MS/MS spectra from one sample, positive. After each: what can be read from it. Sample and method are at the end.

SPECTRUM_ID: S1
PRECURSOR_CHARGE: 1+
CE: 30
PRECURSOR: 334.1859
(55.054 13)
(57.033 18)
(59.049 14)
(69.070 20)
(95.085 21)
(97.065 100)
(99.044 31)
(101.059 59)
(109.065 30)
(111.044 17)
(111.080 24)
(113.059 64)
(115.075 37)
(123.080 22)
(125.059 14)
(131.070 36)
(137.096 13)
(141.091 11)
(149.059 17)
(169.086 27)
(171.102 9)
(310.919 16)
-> Peaks explained: 113.059 C6H9O2+, 97.065 C6H9O+. The ion is C15H28NO7+. Retention 2 s.

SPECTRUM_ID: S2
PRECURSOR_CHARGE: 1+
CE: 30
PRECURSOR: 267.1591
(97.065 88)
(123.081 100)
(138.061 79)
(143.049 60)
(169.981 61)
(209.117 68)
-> Peaks explained: 123.081 C8H11O+, 97.065 C6H9O+. The ion is C15H23O4+. Retention 3 s.
Possible structures for C15H22O4 [M+H]+ (probability): C=C1C2OC3C=C(C)CCC3(CO)C1(C)C(O)C2O, p=10%; 7-Hydroxytrichodermol, CC1=CC2OC3CC(O)C(C)(C34CO4)C2(C)C(O)C1, p=8%; something else, p=82%

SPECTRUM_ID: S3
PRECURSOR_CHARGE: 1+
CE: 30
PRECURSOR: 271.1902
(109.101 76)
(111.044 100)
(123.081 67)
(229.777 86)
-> Main product ions: 111.044 C6H7O2+, 109.101 C8H13+. The ion is C15H27O4+. Retention 14 s.

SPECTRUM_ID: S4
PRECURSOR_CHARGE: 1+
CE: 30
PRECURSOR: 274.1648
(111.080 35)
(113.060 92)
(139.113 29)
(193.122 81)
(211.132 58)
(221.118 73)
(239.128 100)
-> Fragments: 239.128 C13H19O4+, 211.132 C12H19O3+, 193.122 C12H17O2+, 113.060 C6H9O2+. C13H24NO5+; most likely C13H20O5 as [M+NH4]+. No structure assigned. Retention 15 s.

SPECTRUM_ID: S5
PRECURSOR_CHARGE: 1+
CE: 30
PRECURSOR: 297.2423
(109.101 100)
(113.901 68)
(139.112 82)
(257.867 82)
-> Assigned ions: 139.112 C9H15O+, 109.101 C8H13+. The ion is C18H33O3+. Retention 17 s.

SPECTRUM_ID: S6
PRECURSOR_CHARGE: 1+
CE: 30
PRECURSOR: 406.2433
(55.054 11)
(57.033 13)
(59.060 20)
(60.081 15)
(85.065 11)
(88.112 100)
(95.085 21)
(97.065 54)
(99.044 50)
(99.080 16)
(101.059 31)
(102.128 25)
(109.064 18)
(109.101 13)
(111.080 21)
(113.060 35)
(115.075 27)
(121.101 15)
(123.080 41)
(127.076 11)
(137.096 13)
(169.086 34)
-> Assigned ions: 123.080 C8H11O+, 113.060 C6H9O2+, 99.044 C5H7O2+, 97.065 C6H9O+. Tentative composition C19H36NO8+. Retention 22 s.

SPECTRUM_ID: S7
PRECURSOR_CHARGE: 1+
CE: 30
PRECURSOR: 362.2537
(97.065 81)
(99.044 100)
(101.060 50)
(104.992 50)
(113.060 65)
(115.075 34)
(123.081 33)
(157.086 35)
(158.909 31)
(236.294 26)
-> Assigned ions: 113.060 C6H9O2+, 99.044 C5H7O2+, 97.065 C6H9O+. The ion is C18H36NO6+. Retention 29 s.

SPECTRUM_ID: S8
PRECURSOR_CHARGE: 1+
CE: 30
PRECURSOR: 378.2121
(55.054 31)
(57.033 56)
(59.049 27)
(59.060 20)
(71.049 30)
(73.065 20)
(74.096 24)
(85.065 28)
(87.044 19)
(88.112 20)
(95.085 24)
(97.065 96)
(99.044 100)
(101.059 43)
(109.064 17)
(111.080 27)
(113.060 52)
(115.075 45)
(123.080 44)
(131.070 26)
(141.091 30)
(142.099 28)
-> Main product ions: 99.044 C5H7O2+, 97.065 C6H9O+. The ion is C17H32NO8+. Retention 33 s.

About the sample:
Species: Caenorhabditis elegans
Acquired on: Thermo Orbitrap ID-X Tribrid
Sample: method: positive mode lipidomics, C18; medium: NGM plates with OP50, 51 mM NaCl; genotype: osm-8(dr170) ptr-23(dr180) double mutant; material: whole worms (day 1 adults); time: day 1 adult; chromatography: Reversed phase; Thermo Accucore Vanquish C18+ UHPLC (100 x 2.1mm, 1.5um)
Dataset: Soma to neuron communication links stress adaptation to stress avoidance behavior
